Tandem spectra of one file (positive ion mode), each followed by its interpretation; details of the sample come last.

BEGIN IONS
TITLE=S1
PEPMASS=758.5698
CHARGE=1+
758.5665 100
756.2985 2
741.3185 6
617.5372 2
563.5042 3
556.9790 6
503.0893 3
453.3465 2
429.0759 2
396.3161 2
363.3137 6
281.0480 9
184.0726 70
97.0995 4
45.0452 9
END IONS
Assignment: phosphatidylcholine; PC 34:2; C42H80NO8P; [M+H]+. RT = 77.3 min.
Peak formulas, by exact mass: 758.5665 = precursor; 563.5042 = C36H67O4+; 184.0726 = C5H15NO4P+

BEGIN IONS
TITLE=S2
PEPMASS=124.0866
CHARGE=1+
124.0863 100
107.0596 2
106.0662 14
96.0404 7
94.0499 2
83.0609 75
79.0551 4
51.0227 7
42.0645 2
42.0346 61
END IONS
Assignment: Composition C6H10N3+; not identified further. (p = 1.00). RT = 77.5 min.
Peak formulas, by exact mass: 124.0863 = precursor; 83.0609 = C4H7N2+; 51.0227 = C4H3+; 42.0346 = C2H4N+

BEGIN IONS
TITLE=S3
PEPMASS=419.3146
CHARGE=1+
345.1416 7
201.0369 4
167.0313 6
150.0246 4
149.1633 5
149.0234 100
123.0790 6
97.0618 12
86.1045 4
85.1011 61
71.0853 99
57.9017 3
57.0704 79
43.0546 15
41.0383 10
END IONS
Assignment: [M+H]+ of Bis(3,5,5-trimethylhexyl) phthalate (C26H42O4); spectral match. CC(CCOC(=O)c1ccccc1C(=O)OCCC(C)CC(C)(C)C)CC(C)(C)C Ambiguous: Maxacalcitol (C=C1C(=CC=C2CCCC3(C)C2CCC3C(C)OCCC(C)(C)O)CC(O)CC1O) fits too. RT = 77.6 min.
Peak formulas, by exact mass: 149.0234 = C8H5O3+; 85.1011 = C6H13+; 71.0853 = C5H11+; 57.0704 = C4H9+; 43.0546 = C3H7+

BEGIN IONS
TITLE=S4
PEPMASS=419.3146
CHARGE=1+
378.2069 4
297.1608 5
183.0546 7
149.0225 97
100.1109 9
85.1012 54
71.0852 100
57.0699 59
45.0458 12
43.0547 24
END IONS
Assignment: Bis(3,5,5-trimethylhexyl) phthalate, C26H42O4, [M+H]+, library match (level 2). SMILES CC(CCOC(=O)c1ccccc1C(=O)OCCC(C)CC(C)(C)C)CC(C)(C)C Regioisomers cannot be ruled out by MS2. RT = 77.6 min.
Peak formulas, by exact mass: 149.0225 = C8H5O3+; 85.1012 = C6H13+; 71.0852 = C5H11+; 57.0699 = C4H9+; 43.0547 = C3H7+

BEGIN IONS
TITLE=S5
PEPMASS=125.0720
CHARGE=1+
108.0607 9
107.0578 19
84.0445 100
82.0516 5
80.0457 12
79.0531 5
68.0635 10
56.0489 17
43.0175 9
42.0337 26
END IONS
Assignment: Composition C6H9N2O+; not identified further. (p = 0.92). RT = 78.0 min.
Peak formulas, by exact mass: 84.0445 = C4H6NO+; 56.0489 = C3H6N+; 43.0175 = C2H3O+; 42.0337 = C2H4N+

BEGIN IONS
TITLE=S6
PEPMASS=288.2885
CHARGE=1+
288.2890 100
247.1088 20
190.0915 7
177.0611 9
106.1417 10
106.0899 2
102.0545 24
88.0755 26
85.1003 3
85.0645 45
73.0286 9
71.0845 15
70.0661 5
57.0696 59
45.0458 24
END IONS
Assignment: Composition C17H38NO2+; not identified further. (p = 0.92). RT = 78.0 min.
Chance of each structure for C17H34O2 [M+NH4]+: FA 17:0, CCCCCCCCCCCCCCCCC(=O)O (23%); Methyl hexadecanoate, CCCCCCCCCCCCCCCC(=O)OC (15%); 9,13-dimethylpentadecanoic acid, CCC(C)CCCC(C)CCCCCCCC(=O)O (4%); none of these (58%)
Peak formulas, by exact mass: 288.2890 = precursor; 88.0755 = C4H10NO+; 85.1003 = C6H13+; 85.0645 = C5H9O+; 73.0286 = C3H5O2+; 71.0845 = C5H11+; 57.0696 = C4H9+

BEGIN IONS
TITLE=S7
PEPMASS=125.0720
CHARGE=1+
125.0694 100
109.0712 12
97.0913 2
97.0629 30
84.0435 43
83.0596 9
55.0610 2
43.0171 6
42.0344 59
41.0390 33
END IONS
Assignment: Composition C6H9N2O+; not identified further. (p = 0.91). RT = 78.0 min.
Peak formulas, by exact mass: 125.0694 = precursor; 84.0435 = C4H6NO+; 83.0596 = C4H7N2+; 43.0171 = C2H3O+; 42.0344 = C2H4N+; 41.0390 = C3H5+

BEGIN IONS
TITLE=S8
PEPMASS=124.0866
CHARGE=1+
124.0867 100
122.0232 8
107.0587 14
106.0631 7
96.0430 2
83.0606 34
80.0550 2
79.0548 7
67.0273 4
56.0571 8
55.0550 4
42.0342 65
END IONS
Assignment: Composition C6H10N3+; not identified further. (p = 1.00). RT = 78.0 min.
Peak formulas, by exact mass: 124.0867 = precursor; 83.0606 = C4H7N2+; 55.0550 = C4H7+; 42.0342 = C2H4N+

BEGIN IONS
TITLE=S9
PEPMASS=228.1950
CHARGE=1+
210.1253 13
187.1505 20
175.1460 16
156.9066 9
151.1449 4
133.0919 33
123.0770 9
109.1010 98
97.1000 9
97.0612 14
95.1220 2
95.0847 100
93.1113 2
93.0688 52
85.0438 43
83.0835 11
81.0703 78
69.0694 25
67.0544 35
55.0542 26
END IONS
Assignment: Composition C13H26NO2+; not identified further. (p = 1.00). RT = 78.1 min.
Peak formulas, by exact mass: 109.1010 = C8H13+; 97.1000 = C7H13+; 95.0847 = C7H11+; 93.0688 = C7H9+; 81.0703 = C6H9+; 69.0694 = C5H9+; 67.0544 = C5H7+; 55.0542 = C4H7+

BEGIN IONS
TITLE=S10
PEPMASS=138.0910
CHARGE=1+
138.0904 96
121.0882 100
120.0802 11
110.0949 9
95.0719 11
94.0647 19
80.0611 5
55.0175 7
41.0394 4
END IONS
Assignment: Ion C8H12NO+, likely [M+H]+ of C8H11NO; structure open. (p = 0.73). RT = 78.2 min.
Chance of each structure: 2,4,6-Trimethylpyridine 1-oxide, Cc1cc(C)[n+]([O-])c(C)c1 as [M+H]+ (25%); 1-hydroxy-2,4,5-trimethylpyridin-1-ium, Cc1cc(C)[n+](O)cc1C as [M]+ (13%); 1-hydroxy-2,3,6-trimethylpyridin-1-ium, Cc1ccc(C)[n+](O)c1C as [M]+ (9%); 1-hydroxy-2,3,4-trimethylpyridin-1-ium, Cc1cc[n+](O)c(C)c1C as [M]+ (7%); 2,3,5-trimethyl-1-oxidopyridin-1-ium, Cc1cc(C)c(C)[n+]([O-])c1 as [M+H]+ (4%); none of these (42%)
Peak formulas, by exact mass: 138.0904 = precursor; 121.0882 = C8H11N+•; 120.0802 = C8H10N+; 94.0647 = C6H8N+; 55.0175 = C3H3O+; 41.0394 = C3H5+

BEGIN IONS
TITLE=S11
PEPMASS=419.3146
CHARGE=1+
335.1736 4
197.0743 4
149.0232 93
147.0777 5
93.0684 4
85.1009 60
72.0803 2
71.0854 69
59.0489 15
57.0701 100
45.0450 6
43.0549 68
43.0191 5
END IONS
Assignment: Ion C26H43O4+, likely [M+H]+ of C26H42O4; structure open. Likely class: Benzene and substituted derivatives. (p = 0.99). RT = 78.2 min.
Chance of each structure for C26H42O4 [M+H]+: Diisononyl phthalate, CC(C)CCCCCCOC(=O)c1ccccc1C(=O)OCCCCCCC(C)C (30%); Bis(3,5,5-trimethylhexyl) phthalate, CC(CCOC(=O)c1ccccc1C(=O)OCCC(C)CC(C)(C)C)CC(C)(C)C (8%); none of these (62%)
Peak formulas, by exact mass: 149.0232 = C8H5O3+; 85.1009 = C6H13+; 71.0854 = C5H11+; 59.0489 = C3H7O+; 57.0701 = C4H9+; 43.0549 = C3H7+

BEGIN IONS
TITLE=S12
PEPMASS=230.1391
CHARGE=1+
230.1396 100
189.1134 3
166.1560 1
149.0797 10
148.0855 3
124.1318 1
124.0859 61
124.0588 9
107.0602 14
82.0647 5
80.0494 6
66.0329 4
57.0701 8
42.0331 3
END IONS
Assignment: Composition C12H16N5+; not identified further. Likely class: Diazines. (p = 0.94). RT = 78.4 min.
Peak formulas, by exact mass: 230.1396 = precursor; 189.1134 = C10H13N4+; 124.0859 = C6H10N3+; 107.0602 = C6H7N2+; 82.0647 = C5H8N+; 80.0494 = C5H6N+; 66.0329 = C4H4N+; 57.0701 = C4H9+; 42.0331 = C2H4N+

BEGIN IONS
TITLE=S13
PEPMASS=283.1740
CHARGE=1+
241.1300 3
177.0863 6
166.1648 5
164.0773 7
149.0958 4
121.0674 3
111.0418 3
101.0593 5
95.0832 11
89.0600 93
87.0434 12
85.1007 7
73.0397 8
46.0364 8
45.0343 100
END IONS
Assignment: Best structure, with high confidence: Hexaethylene glycol, OCCOCCOCCOCCOCCOCCO (C12H26O7, [M+H]+). (p = 0.92). RT = 78.5 min.
Chance of each structure for C12H26O7 [M+H]+: Hexaethylene glycol, OCCOCCOCCOCCOCCOCCO (92%); none of these (8%)
Peak formulas, by exact mass: 149.0958 = C10H13O+; 101.0593 = C5H9O2+; 89.0600 = C4H9O2+ from *CCOCCO; 87.0434 = C4H7O2+; 85.1007 = C6H13+; 45.0343 = C2H5O+

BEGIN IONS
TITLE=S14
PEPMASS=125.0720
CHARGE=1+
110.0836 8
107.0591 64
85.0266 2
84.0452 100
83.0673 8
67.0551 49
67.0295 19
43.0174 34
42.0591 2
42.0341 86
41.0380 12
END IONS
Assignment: Composition C6H9N2O+; not identified further. (p = 0.92). RT = 78.5 min.
Peak formulas, by exact mass: 84.0452 = C4H6NO+; 67.0551 = C5H7+; 67.0295 = C3H3N2+; 43.0174 = C2H3O+; 42.0341 = C2H4N+; 41.0380 = C3H5+

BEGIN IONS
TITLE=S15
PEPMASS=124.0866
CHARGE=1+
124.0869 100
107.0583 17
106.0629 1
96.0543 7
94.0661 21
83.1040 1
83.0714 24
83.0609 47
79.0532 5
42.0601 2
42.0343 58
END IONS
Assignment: Composition C6H10N3+; not identified further. Likely class: Organonitrogen compounds. (p = 0.99). RT = 78.6 min.
Peak formulas, by exact mass: 124.0869 = precursor; 83.0609 = C4H7N2+; 42.0343 = C2H4N+

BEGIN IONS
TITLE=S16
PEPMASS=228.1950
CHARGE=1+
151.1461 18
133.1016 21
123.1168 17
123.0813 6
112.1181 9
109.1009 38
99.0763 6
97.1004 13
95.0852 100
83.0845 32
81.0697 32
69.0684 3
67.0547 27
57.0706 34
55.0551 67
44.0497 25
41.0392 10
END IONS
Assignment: Composition C13H26NO2+; not identified further. (p = 1.00). RT = 78.6 min.
Chance of each structure for C13H25NO2 [M+H]+: 13-aminotridec-8-enoic acid, NCCCCC=CCCCCCCC(=O)O (11%); 12-oxotridecanamide, CC(=O)CCCCCCCCCCC(N)=O (11%); none of these (78%)
Peak formulas, by exact mass: 133.1016 = C10H13+; 123.1168 = C9H15+; 109.1009 = C8H13+; 97.1004 = C7H13+; 95.0852 = C7H11+; 83.0845 = C6H11+; 81.0697 = C6H9+; 67.0547 = C5H7+; 57.0706 = C4H9+; 55.0551 = C4H7+; 44.0497 = C2H6N+; 41.0392 = C3H5+

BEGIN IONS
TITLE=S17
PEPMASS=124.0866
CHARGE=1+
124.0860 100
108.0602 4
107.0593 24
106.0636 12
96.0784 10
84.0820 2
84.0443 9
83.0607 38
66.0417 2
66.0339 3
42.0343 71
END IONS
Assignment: Composition C6H10N3+; not identified further. (p = 1.00). RT = 78.7 min.
Peak formulas, by exact mass: 124.0860 = precursor; 107.0593 = C6H7N2+; 83.0607 = C4H7N2+; 42.0343 = C2H4N+

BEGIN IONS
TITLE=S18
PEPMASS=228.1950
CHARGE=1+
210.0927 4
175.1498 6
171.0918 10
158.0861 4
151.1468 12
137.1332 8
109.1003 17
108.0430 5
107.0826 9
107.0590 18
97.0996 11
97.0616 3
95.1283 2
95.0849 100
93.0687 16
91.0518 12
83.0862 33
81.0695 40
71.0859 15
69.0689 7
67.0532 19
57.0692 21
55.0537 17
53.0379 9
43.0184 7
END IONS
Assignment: Composition C13H26NO2+; not identified further. (p = 1.00). RT = 78.7 min.
Peak formulas, by exact mass: 137.1332 = C10H17+; 109.1003 = C8H13+; 95.0849 = C7H11+; 93.0687 = C7H9+; 83.0862 = C6H11+; 81.0695 = C6H9+; 71.0859 = C5H11+; 69.0689 = C5H9+; 67.0532 = C5H7+; 57.0692 = C4H9+; 55.0537 = C4H7+; 53.0379 = C4H5+; 43.0184 = C2H3O+

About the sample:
Sample origin: Homo sapiens
Mass spectrometer: 6545 Q-TOF LC/MS
Project: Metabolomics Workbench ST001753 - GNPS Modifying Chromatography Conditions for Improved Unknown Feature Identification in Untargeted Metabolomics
Keywords: GNPS
Repository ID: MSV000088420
